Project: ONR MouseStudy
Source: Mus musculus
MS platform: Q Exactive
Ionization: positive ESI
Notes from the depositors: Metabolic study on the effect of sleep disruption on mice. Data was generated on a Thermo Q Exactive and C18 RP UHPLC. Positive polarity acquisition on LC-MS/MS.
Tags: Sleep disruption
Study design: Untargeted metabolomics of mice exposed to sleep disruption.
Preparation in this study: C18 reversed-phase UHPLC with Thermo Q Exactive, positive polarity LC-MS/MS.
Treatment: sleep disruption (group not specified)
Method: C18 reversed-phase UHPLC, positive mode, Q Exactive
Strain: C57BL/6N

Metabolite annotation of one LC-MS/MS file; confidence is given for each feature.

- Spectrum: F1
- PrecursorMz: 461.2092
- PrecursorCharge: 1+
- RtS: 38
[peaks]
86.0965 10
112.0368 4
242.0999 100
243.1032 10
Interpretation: Ion formula C18H34N2NaO10+; adduct and structure open.
Peak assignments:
- 86.0965 C5H12N+
- 112.0368 C3H7NNaO2+
- 242.0999 C9H17NNaO5+

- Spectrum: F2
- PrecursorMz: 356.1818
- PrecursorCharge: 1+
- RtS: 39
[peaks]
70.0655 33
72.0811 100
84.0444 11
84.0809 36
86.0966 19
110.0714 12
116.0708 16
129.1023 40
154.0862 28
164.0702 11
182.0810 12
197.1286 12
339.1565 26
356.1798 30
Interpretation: Best ion formula, uncertain: C16H26N3O6+. Another ion of the same compound would help confirm this.
Peak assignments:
- 70.0655 C4H8N+
- 72.0811 C4H10N+
- 84.0444 C4H6NO+
- 84.0809 C5H10N+
- 86.0966 C5H12N+
- 110.0714 C5H8N3+
- 116.0708 C5H10NO2+
- 129.1023 C6H13N2O+
- 154.0862 C8H12NO2+
- 164.0702 C9H10NO2+ (loss of C7H16N2O4)
- 182.0810 C9H12NO3+ (loss of C7H14N2O3)
- 197.1286 C10H17N2O2+ (loss of C6H9NO4)
- 339.1565 C16H23N2O6+ (loss of NH3)
- 356.1798 precursor

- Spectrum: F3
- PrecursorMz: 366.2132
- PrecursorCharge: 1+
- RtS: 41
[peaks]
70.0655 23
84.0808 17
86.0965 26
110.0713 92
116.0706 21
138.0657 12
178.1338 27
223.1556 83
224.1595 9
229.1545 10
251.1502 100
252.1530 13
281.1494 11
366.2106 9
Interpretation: Likely formula C17H27N5O4 ([M+H]+, ion C17H28N5O4+).
Peak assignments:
- 70.0655 C4H8N+
- 84.0808 C5H10N+
- 86.0965 C5H12N+
- 110.0713 C5H8N3+
- 116.0706 C5H10NO2+
- 138.0657 C6H8N3O+
- 178.1338 C10H16N3+ (loss of C7H12N2O4)
- 223.1556 C11H19N4O+ (loss of C6H9NO3)
- 229.1545 C11H21N2O3+ (loss of C6H7N3O)
- 251.1502 C12H19N4O2+ (loss of C5H9NO2)
- 281.1494 C14H21N2O4+ (loss of C3H7N3)
- 366.2106 precursor
Possible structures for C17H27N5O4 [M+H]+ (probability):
- CC(C)CC(NC(=O)C(N)Cc1cnc[nH]1)C(=O)N1CCCC1C(=O)O, p=0.44
- CCC(C)C(NC(=O)C(N)Cc1cnc[nH]1)C(=O)N1CCCC1C(=O)O, p=0.16
- none of these, p=0.40

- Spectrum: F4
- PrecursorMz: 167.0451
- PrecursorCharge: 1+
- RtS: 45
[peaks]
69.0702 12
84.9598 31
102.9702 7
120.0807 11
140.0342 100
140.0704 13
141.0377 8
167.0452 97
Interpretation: Likely formula C7H6N2O3 ([M+H]+, ion C7H7N2O3+).
Peak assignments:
- 140.0342 C6H6NO3+ (loss of HCN)
- 167.0452 precursor

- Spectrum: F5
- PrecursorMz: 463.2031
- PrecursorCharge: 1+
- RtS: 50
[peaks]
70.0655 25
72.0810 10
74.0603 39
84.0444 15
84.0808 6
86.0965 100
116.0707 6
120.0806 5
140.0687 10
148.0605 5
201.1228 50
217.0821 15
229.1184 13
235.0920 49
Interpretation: Likely formula C18H30N4O10 ([M+H]+, ion C18H31N4O10+). Class: Polypeptides.
Peak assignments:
- 70.0655 C4H8N+
- 72.0810 C4H10N+
- 74.0603 C3H8NO+
- 84.0444 C4H6NO+
- 84.0808 C5H10N+
- 86.0965 C5H12N+
- 116.0707 C5H10NO2+
- 120.0806 C8H10N+
- 140.0687 C5H8N4O+•
- 148.0605 C5H10NO4+
- 201.1228 C9H17N2O3+
- 217.0821 C8H13N2O5+
- 229.1184 C10H17N2O4+
- 235.0920 C8H15N2O6+
Possible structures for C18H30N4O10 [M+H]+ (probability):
- Asp-Leu-Thr-Asp, CC(C)CC(NC(=O)C(N)CC(=O)O)C(=O)NC(C(=O)NC(CC(=O)O)C(=O)O)C(C)O, p=0.19
- CC(C)CC(N)C(=O)NC(CC(=O)O)C(=O)NC(C(=O)NC(CC(=O)O)C(=O)O)C(C)O (in silico), p=0.04
- none of these, p=0.77

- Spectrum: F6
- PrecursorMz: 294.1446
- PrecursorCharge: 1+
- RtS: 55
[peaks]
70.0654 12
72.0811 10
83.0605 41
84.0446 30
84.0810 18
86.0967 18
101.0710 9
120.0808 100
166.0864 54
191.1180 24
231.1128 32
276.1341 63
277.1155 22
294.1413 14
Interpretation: Ion formula C14H20N3O4+; adduct and structure open.
Peak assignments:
- 70.0654 C4H8N+
- 72.0811 C4H10N+
- 83.0605 C4H7N2+
- 84.0446 C4H6NO+
- 84.0810 C5H10N+
- 86.0967 C5H12N+
- 101.0710 C4H9N2O+ (loss of C10H11NO3)
- 120.0808 C8H10N+ (loss of C6H10N2O4)
- 166.0864 C9H12NO2+ (loss of C5H8N2O2)
- 191.1180 C11H15N2O+ (loss of C3H5NO3)
- 231.1128 C13H15N2O2+ (loss of CH5NO2)
- 276.1341 C14H18N3O3+ (loss of H2O)

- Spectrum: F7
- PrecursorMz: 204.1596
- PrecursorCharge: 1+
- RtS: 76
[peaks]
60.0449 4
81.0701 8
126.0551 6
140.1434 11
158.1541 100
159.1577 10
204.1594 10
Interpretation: Level 3: related to the [M+H]+ ion of a known compound, CC(C)CC(NCC(O)C(O)CO)C(=O)O, with -O2 (-31.9898 Da). Ion C10H22NO3+, neutral C10H21NO3. Most simply two oxygens fewer, position undetermined. Treat the relationship as a lead only.
Peak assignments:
- 140.1434 C9H18N+ (loss of CH2O2 + H2O)
- 158.1541 C9H20NO+ (loss of CH2O2)
- 204.1594 precursor

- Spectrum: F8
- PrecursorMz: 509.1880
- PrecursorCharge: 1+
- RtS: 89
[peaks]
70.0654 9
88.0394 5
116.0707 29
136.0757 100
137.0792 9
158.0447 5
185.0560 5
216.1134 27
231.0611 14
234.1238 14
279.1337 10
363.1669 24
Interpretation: Likely formula C22H28N4O10 ([M+H]+, ion C22H29N4O10+).
Peak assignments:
- 70.0654 C4H8N+
- 88.0394 C3H6NO2+
- 116.0707 C5H10NO2+
- 136.0757 C8H10NO+
- 158.0447 C6H8NO4+
- 185.0560 C7H9N2O4+
- 216.1134 C12H14N3O+
- 231.0611 C8H11N2O6+
- 234.1238 C12H16N3O2+
- 279.1337 C14H19N2O4+
Possible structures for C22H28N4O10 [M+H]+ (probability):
- NC(CC(=O)O)C(=O)NC(CC(=O)O)C(=O)NC(Cc1ccc(O)cc1)C(=O)N1CCCC1C(=O)O (in silico), p=0.22
- none of these, p=0.78

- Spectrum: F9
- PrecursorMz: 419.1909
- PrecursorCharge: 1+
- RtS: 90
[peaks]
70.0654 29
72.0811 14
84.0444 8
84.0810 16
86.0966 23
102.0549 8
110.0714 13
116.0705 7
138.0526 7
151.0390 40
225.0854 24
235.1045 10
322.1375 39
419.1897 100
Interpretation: Likely formula C18H28N4O6 ([M+Na]+, ion C18H28N4NaO6+).
Peak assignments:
- 70.0654 C4H8N+
- 72.0811 C4H10N+
- 84.0444 C4H6NO+
- 84.0810 C5H10N+
- 86.0966 C5H12N+
- 102.0549 C4H8NO2+
- 110.0714 C5H8N3+
- 116.0705 C5H10NO2+
- 138.0526 C5H9NNaO2+
- 151.0390 C8H7O3+
- 225.0854 C8H14N2NaO4+ (loss of C10H14N2O2)
- 322.1375 C13H21N3NaO5+ (loss of C5H7NO)
- 419.1897 precursor

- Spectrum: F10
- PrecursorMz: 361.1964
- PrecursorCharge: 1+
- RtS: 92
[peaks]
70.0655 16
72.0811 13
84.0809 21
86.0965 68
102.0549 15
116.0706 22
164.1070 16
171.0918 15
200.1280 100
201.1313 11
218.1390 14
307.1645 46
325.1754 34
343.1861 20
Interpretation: Likely formula C16H28N2O7 ([M+H]+, ion C16H29N2O7+).
Peak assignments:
- 70.0655 C4H8N+
- 72.0811 C4H10N+
- 84.0809 C5H10N+
- 86.0965 C5H12N+
- 102.0549 C4H8NO2+
- 116.0706 C5H10NO2+
- 164.1070 C10H14NO+ (loss of C6H15NO6)
- 171.0918 C11H11N2+ (loss of C5H18O7)
- 200.1280 C10H18NO3+ (loss of C6H11NO4)
- 218.1390 C10H20NO4+ (loss of C6H9NO3)
- 307.1645 C16H23N2O4+ (loss of 3 H2O)
- 325.1754 C16H25N2O5+ (loss of 2 H2O)
- 343.1861 C16H27N2O6+ (loss of H2O)

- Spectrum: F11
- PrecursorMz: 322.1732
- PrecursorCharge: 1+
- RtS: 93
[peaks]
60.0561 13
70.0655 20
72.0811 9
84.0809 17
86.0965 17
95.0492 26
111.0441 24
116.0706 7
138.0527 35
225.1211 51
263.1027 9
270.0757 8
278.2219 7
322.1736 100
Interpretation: Likely formula C14H25N3O4 ([M+Na]+, ion C14H25N3NaO4+).
Peak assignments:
- 70.0655 C4H8N+
- 72.0811 C4H10N+
- 84.0809 C5H10N+
- 86.0965 C5H12N+
- 95.0492 C6H7O+
- 111.0441 C6H7O2+
- 116.0706 C5H10NO2+
- 138.0527 C5H9NNaO2+ (loss of C9H16N2O2)
- 225.1211 C9H18N2NaO3+ (loss of C5H7NO)
- 322.1736 precursor

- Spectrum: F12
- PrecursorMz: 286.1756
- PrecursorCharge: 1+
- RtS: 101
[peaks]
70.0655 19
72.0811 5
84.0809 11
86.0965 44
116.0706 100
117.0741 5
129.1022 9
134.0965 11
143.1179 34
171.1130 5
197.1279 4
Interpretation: Level 3: related to the [M+H]+ ion of Leucylproline, CC(C)CC(N)C(=O)N1CCCC1C(=O)O, with +C2H3NO (+57.0215 Da). Likely C13H23N3O4, observed as [M+H]+. Treat the relationship as a lead only.
Peak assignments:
- 70.0655 C4H8N+
- 72.0811 C4H10N+
- 84.0809 C5H10N+
- 86.0965 C5H12N+
- 116.0706 C5H10NO2+ (loss of C8H14N2O2)
- 129.1022 C6H13N2O+ (loss of C7H11NO3)
- 143.1179 C7H15N2O+ (loss of C6H9NO3)

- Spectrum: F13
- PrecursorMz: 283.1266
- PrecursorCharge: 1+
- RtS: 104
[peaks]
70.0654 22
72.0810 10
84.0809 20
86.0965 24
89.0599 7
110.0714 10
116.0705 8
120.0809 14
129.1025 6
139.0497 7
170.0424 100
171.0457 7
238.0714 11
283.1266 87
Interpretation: Likely formula C11H20N2O5 ([M+Na]+, ion C11H20N2NaO5+). Class: Carboxylic acids and derivatives.
Peak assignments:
- 70.0654 C4H8N+
- 72.0810 C4H10N+
- 84.0809 C5H10N+ (loss of C6H10NNaO5)
- 86.0965 C5H12N+ (loss of C6H8NNaO5)
- 89.0599 C4H9O2+ (loss of C7H11N2NaO3)
- 116.0705 C5H10NO2+ (loss of C6H10NNaO3)
- 120.0809 C8H10N+ (loss of C3H10NNaO5)
- 129.1025 C6H13N2O+ (loss of C5H7NaO4)
- 139.0497 C6H7N2O2+ (loss of C5H13NaO3)
- 170.0424 C5H9NNaO4+ (loss of C6H11NO)
- 283.1266 precursor
Possible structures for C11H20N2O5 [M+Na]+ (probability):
- Isoleucylglutamate, CCC(C)C(N)C(=O)NC(CCC(=O)O)C(=O)O, p=0.09
- Leu-Glu, CC(C)CC(N)C(=O)NC(CCC(=O)O)C(=O)O, p=0.05
- none of these, p=0.86

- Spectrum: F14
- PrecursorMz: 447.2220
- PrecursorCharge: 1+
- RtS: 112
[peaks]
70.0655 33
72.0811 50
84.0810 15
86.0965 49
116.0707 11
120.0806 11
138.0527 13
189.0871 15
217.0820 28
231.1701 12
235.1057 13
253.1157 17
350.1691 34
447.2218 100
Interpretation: Likely formula C20H32N4O6 ([M+Na]+, ion C20H32N4NaO6+).
Peak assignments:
- 70.0655 C4H8N+
- 72.0811 C4H10N+
- 84.0810 C5H10N+
- 86.0965 C5H12N+
- 116.0707 C5H10NO2+
- 120.0806 C8H10N+
- 138.0527 C5H9NNaO2+
- 189.0871 C7H13N2O4+
- 217.0820 C8H13N2O5+
- 231.1701 C11H23N2O3+
- 235.1057 C10H16N2NaO3+
- 447.2218 precursor
Possible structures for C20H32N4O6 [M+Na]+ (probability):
- CC(=O)NC(C)C(=O)NC(C(=O)N1CCCC1C(=O)N1CCCC1C(=O)O)C(C)C (in silico), p=0.11
- none of these, p=0.89

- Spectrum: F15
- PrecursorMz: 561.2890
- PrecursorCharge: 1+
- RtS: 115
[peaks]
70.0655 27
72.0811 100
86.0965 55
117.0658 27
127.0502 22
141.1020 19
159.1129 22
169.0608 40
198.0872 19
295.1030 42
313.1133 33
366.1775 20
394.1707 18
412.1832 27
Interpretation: Likely formula C23H40N6O10 ([M+H]+, ion C23H41N6O10+).
Peak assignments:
- 70.0655 C4H8N+
- 72.0811 C4H10N+
- 86.0965 C5H12N+
- 117.0658 C4H9N2O2+
- 127.0502 C5H7N2O2+
- 141.1020 C7H13N2O+
- 159.1129 C7H15N2O2+
- 169.0608 C7H9N2O3+
- 198.0872 C8H12N3O3+
- 394.1707 C16H28NO10+ (loss of C7H13N5)
- 412.1832 C17H26N5O7+ (loss of C6H15NO3)

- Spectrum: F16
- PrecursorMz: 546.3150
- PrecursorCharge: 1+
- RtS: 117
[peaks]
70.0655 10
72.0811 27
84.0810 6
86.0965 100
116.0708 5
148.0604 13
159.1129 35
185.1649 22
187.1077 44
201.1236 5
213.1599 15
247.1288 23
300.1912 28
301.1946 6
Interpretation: Likely formula C24H43N5O9 ([M+H]+, ion C24H44N5O9+).
Peak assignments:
- 70.0655 C4H8N+
- 72.0811 C4H10N+
- 84.0810 C5H10N+
- 86.0965 C5H12N+
- 116.0708 C5H10NO2+
- 148.0604 C5H10NO4+
- 159.1129 C7H15N2O2+
- 185.1649 C10H21N2O+
- 187.1077 C8H15N2O3+
- 201.1236 C9H17N2O3+
- 213.1599 C11H21N2O2+
- 247.1288 C10H19N2O5+
- 300.1912 C14H26N3O4+

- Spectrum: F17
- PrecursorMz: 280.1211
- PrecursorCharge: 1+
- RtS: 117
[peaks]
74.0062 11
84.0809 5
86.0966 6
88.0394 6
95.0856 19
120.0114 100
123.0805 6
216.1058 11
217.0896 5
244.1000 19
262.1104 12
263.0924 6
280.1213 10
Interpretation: Likely formula C11H21NO5S ([M+H]+, ion C11H22NO5S+). Class: Carboxylic acids and derivatives.
Peak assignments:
- 74.0062 C2H4NS+
- 84.0809 C5H10N+ (loss of C6H12O5S)
- 86.0966 C5H12N+ (loss of C6H10O5S)
- 88.0394 C3H6NO2+ (loss of C8H16O3S)
- 95.0856 C7H11+ (loss of C4H11NO5S)
- 120.0114 C3H6NO2S+ (loss of C8H16O3)
- 123.0805 C8H11O+ (loss of C3H11NO4S)
- 216.1058 C10H18NO2S+ (loss of CH2O2 + H2O)
- 217.0896 C10H17O3S+ (loss of CH5NO2)
- 244.1000 C11H18NO3S+ (loss of 2 H2O)
- 262.1104 C11H20NO4S+ (loss of H2O)
- 280.1213 precursor
Possible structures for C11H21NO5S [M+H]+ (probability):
- CCCCCC(O)C(SCC(N)C(=O)O)C(=O)O (in silico), p=0.15
- none of these, p=0.85

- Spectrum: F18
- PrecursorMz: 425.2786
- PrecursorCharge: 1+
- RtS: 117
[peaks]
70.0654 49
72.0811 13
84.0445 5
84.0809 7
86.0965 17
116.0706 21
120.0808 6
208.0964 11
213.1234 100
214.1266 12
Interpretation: Likely formula C21H36N4O5 ([M+H]+, ion C21H37N4O5+).
Peak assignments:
- 70.0654 C4H8N+
- 72.0811 C4H10N+
- 84.0445 C4H6NO+
- 84.0809 C5H10N+
- 86.0965 C5H12N+
- 116.0706 C5H10NO2+
- 120.0808 C8H10N+
- 208.0964 C11H14NO3+
- 213.1234 C10H17N2O3+
Possible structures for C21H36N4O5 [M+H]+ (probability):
- CC(C)CC(N)C(=O)NC(C(=O)N1CCCC1C(=O)N1CCCC1C(=O)O)C(C)C, p=0.08
- CCC(C)C(N)C(=O)NC(C(=O)N1CCCC1C(=O)N1CCCC1C(=O)O)C(C)C (in silico), p=0.05
- CCC(C)C(NC(=O)C(N)C(C)C)C(=O)N1CCCC1C(=O)N1CCCC1C(=O)O (in silico), p=0.04
- none of these, p=0.83

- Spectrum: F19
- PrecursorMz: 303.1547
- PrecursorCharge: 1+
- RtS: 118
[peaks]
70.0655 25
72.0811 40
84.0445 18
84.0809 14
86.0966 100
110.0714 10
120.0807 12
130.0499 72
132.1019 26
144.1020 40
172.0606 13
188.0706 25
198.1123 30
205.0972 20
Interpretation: Likely formula C13H22N2O6 ([M+H]+, ion C13H23N2O6+). Class: Carboxylic acids and derivatives.
Peak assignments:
- 70.0655 C4H8N+
- 72.0811 C4H10N+
- 84.0445 C4H6NO+
- 84.0809 C5H10N+
- 86.0966 C5H12N+
- 120.0807 C8H10N+ (loss of C5H13NO6)
- 130.0499 C5H8NO3+ (loss of C8H15NO3)
- 132.1019 C6H14NO2+ (loss of C7H9NO4)
- 144.1020 C7H14NO2+ (loss of C6H9NO4)
- 172.0606 C7H10NO4+ (loss of C6H13NO2)
- 188.0706 C11H10NO2+ (loss of C2H13NO4)
- 198.1123 C10H16NO3+ (loss of C3H7NO3)
- 205.0972 C11H13N2O2+ (loss of C2H10O4)

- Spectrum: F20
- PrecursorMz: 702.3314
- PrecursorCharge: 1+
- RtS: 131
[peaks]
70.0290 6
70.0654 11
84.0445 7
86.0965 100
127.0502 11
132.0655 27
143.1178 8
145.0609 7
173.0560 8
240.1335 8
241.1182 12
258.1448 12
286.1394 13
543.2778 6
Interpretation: Likely formula C29H47N7O13 ([M+H]+, ion C29H48N7O13+).
Peak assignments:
- 70.0290 C3H4NO+
- 70.0654 C4H8N+
- 84.0445 C4H6NO+
- 86.0965 C5H12N+
- 127.0502 C5H7N2O2+
- 132.0655 C5H10NO3+
- 143.1178 C7H15N2O+
- 145.0609 C5H9N2O3+
- 173.0560 C6H9N2O4+
- 240.1335 C11H18N3O3+
- 241.1182 C11H17N2O4+
- 286.1394 C12H20N3O5+

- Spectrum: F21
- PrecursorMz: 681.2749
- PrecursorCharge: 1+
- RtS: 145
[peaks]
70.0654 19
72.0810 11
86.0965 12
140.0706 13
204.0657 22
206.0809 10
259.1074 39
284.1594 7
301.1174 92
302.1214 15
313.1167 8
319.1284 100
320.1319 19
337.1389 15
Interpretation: Formula only (level 4): ion C25H49N2O17S+; adduct uncertain.
Peak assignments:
- 70.0654 C4H8N+
- 72.0810 C4H10N+
- 86.0965 C5H12N+
- 140.0706 C7H10NO2+
- 204.0657 C11H10NO3+
- 206.0809 C11H12NO3+
- 259.1074 C14H15N2O3+
- 301.1174 C16H17N2O4+
- 313.1167 C17H17N2O4+
- 319.1284 C16H19N2O5+
- 337.1389 C16H21N2O6+

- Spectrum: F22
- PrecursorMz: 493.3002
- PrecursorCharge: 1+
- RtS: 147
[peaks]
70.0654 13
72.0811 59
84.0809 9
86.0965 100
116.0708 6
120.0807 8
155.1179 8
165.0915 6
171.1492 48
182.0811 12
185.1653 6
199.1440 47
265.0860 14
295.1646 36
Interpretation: Likely formula C25H40N4O6 ([M+H]+, ion C25H41N4O6+).
Peak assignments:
- 70.0654 C4H8N+
- 72.0811 C4H10N+
- 84.0809 C5H10N+
- 86.0965 C5H12N+
- 116.0708 C5H10NO2+
- 120.0807 C8H10N+
- 155.1179 C8H15N2O+
- 165.0915 C10H13O2+
- 171.1492 C9H19N2O+
- 182.0811 C9H12NO3+
- 185.1653 C10H21N2O+
- 199.1440 C10H19N2O2+
- 265.0860 C17H13O3+
- 295.1646 C15H23N2O4+ (loss of C10H18N2O2)
Possible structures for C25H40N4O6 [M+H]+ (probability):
- CCC(C)C(NC(=O)C(NC(=O)C(N)C(C)C)C(C)C)C(=O)NC(Cc1ccc(O)cc1)C(=O)O (in silico), p=0.13
- CC(C)CC(NC(=O)C(NC(=O)C(N)C(C)C)C(C)C)C(=O)NC(Cc1ccc(O)cc1)C(=O)O (in silico), p=0.04
- none of these, p=0.83

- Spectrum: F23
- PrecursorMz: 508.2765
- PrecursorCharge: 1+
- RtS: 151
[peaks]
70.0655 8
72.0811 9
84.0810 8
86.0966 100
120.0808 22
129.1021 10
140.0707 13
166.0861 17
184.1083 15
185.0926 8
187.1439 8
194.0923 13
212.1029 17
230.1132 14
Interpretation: Likely formula C24H37N5O7 ([M+H]+, ion C24H38N5O7+).
Peak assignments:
- 70.0655 C4H8N+
- 72.0811 C4H10N+
- 84.0810 C5H10N+
- 86.0966 C5H12N+
- 120.0808 C8H10N+
- 129.1021 C6H13N2O+
- 140.0707 C7H10NO2+
- 166.0861 C9H12NO2+
- 184.1083 C8H14N3O2+
- 185.0926 C8H13N2O3+
- 187.1439 C9H19N2O2+
- 194.0923 C9H12N3O2+
- 212.1029 C9H14N3O3+
- 230.1132 C9H16N3O4+
Possible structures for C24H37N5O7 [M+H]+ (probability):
- CC(C)CC(NC(=O)C(NC(=O)C(N)CCC(N)=O)C(C)O)C(=O)NC(Cc1ccccc1)C(=O)O (in silico), p=0.18
- none of these, p=0.82

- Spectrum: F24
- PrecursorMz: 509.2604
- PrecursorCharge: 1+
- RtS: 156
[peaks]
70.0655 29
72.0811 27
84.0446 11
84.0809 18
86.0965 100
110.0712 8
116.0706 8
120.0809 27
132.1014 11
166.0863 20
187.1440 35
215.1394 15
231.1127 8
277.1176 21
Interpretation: Ion formula C24H37N4O8+; adduct and structure open.
Peak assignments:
- 70.0655 C4H8N+
- 72.0811 C4H10N+
- 84.0446 C4H6NO+
- 84.0809 C5H10N+
- 86.0965 C5H12N+
- 110.0712 C5H8N3+
- 116.0706 C5H10NO2+
- 120.0809 C8H10N+
- 132.1014 C6H14NO2+
- 166.0863 C9H12NO2+
- 187.1440 C9H19N2O2+
- 215.1394 C10H19N2O3+
- 231.1127 C13H15N2O2+
- 277.1176 C14H17N2O4+

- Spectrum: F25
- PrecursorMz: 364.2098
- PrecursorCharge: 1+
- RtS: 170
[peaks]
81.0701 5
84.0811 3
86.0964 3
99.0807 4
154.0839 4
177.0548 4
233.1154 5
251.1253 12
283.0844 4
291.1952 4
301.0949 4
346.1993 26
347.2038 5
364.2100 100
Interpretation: Likely formula C18H31NO5 ([M+Na]+, ion C18H31NNaO5+).
Peak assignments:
- 81.0701 C6H9+
- 84.0811 C5H10N+
- 86.0964 C5H12N+
- 99.0807 C6H11O+
- 154.0839 C6H13NNaO2+
- 177.0548 C10H9O3+ (loss of C8H22NNaO2)
- 233.1154 C12H18NaO3+ (loss of C6H13NO2)
- 251.1253 C12H20NaO4+ (loss of C6H11NO)
- 291.1952 C18H27O3+ (loss of H4NNaO2)
- 346.1993 C18H29NNaO4+ (loss of H2O)
- 364.2100 precursor

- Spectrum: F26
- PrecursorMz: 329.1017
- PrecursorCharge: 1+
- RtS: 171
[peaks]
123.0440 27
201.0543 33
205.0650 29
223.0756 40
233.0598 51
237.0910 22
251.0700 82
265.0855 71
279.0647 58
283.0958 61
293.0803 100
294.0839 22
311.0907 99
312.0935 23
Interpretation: Likely formula C18H16O6 ([M+H]+, ion C18H17O6+).
Peak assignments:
- 123.0440 C7H7O2+
- 201.0543 C12H9O3+ (loss of C6H8O3)
- 205.0650 C15H9O+ (loss of C3H8O5)
- 223.0756 C15H11O2+ (loss of C3H6O4)
- 233.0598 C16H9O2+ (loss of C2H8O4)
- 237.0910 C16H13O2+ (loss of C2H4O4)
- 251.0700 C16H11O3+ (loss of C2H6O3)
- 265.0855 C17H13O3+ (loss of CH2O2 + H2O)
- 279.0647 C17H11O4+ (loss of CH6O2)
- 283.0958 C17H15O4+ (loss of CH2O2)
- 293.0803 C18H13O4+ (loss of 2 H2O)
- 311.0907 C18H15O5+ (loss of H2O)
Possible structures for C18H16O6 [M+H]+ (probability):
- COc1cc(C=C2CC(c3ccc(O)c(O)c3)OC2=O)ccc1O, p=0.18
- COc1c(O)ccc(C=CC(=O)O)c1C=Cc1ccc(O)c(O)c1, p=0.04
- none of these, p=0.78

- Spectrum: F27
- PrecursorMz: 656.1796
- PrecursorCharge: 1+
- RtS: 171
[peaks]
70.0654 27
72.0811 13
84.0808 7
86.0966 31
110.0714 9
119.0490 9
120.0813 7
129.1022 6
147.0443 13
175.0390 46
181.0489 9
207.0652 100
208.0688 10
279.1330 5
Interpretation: Ion formula C28H34NO17+; adduct and structure open.
Peak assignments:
- 119.0490 C8H7O+
- 147.0443 C9H7O2+
- 175.0390 C10H7O3+
- 181.0489 C9H9O4+
- 207.0652 C11H11O4+

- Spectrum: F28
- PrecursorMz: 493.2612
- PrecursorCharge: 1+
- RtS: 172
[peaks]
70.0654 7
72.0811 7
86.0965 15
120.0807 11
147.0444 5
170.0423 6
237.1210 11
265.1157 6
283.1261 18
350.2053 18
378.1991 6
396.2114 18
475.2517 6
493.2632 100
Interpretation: Likely formula C22H38N4O7 ([M+Na]+, ion C22H38N4NaO7+).
Peak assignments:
- 70.0654 C4H8N+
- 72.0811 C4H10N+
- 86.0965 C5H12N+
- 120.0807 C8H10N+
- 147.0444 C9H7O2+
- 170.0423 C5H9NNaO4+
- 237.1210 C10H18N2NaO3+
- 350.2053 C16H29N3NaO4+ (loss of C6H9NO3)
- 378.1991 C17H29N3NaO5+ (loss of C5H9NO2)
- 475.2517 C22H36N4NaO6+ (loss of H2O)
- 493.2632 precursor

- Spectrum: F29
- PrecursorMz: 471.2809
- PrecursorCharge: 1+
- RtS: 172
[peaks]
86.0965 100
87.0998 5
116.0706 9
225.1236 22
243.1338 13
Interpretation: Likely formula C22H38N4O7 ([M+H]+, ion C22H39N4O7+).
Peak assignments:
- 86.0965 C5H12N+
- 116.0706 C5H10NO2+
- 225.1236 C11H17N2O3+
- 243.1338 C11H19N2O4+

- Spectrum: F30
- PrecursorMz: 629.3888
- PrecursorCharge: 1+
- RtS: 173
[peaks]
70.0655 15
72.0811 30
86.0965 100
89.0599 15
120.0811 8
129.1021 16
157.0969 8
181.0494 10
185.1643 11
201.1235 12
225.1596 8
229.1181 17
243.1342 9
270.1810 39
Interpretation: Likely formula C29H52N6O9 ([M+H]+, ion C29H53N6O9+).
Peak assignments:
- 70.0655 C4H8N+
- 72.0811 C4H10N+
- 86.0965 C5H12N+
- 89.0599 C4H9O2+
- 120.0811 C8H10N+
- 129.1021 C6H13N2O+
- 157.0969 C7H13N2O2+
- 181.0494 C9H9O4+
- 185.1643 C10H21N2O+
- 201.1235 C9H17N2O3+
- 225.1596 C12H21N2O2+
- 229.1181 C10H17N2O4+
- 270.1810 C13H24N3O3+

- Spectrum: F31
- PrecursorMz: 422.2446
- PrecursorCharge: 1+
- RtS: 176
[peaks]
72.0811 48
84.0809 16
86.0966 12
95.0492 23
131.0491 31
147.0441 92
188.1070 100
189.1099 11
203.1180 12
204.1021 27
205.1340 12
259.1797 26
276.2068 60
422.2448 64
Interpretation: Likely formula C25H31N3O3 ([M+H]+, ion C25H32N3O3+).
Peak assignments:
- 72.0811 C4H10N+
- 84.0809 C5H10N+
- 86.0966 C5H12N+
- 95.0492 C6H7O+
- 131.0491 C9H7O+
- 147.0441 C9H7O2+
- 188.1070 C12H14NO+
- 203.1180 C12H15N2O+
- 204.1021 C12H14NO2+
- 205.1340 C12H17N2O+
- 259.1797 C16H23N2O+ (loss of C9H9NO2)
- 276.2068 C16H26N3O+ (loss of C9H6O2)
- 422.2448 precursor

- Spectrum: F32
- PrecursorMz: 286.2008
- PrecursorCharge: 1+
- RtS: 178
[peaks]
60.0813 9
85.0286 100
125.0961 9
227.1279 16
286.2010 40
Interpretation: Ion formula C15H28NO4+; adduct and structure open.
Peak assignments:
- 60.0813 C3H10N+
- 85.0286 C4H5O2+
- 125.0961 C8H13O+ (loss of C7H15NO3)
- 227.1279 C12H19O4+ (loss of C3H9N)
- 286.2010 precursor

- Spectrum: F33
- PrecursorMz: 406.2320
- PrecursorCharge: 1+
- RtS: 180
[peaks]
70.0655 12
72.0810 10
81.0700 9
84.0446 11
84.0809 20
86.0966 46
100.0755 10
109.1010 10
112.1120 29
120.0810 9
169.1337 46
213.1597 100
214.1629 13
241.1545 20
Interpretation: Likely formula C21H31N3O5 ([M+H]+, ion C21H32N3O5+).
Peak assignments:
- 70.0655 C4H8N+
- 72.0810 C4H10N+
- 81.0700 C6H9+
- 84.0446 C4H6NO+
- 84.0809 C5H10N+
- 86.0966 C5H12N+
- 100.0755 C5H10NO+
- 109.1010 C8H13+
- 112.1120 C7H14N+
- 120.0810 C8H10N+
- 169.1337 C9H17N2O+
- 213.1597 C11H21N2O2+ (loss of C10H11NO3)
- 241.1545 C12H21N2O3+ (loss of C9H11NO2)
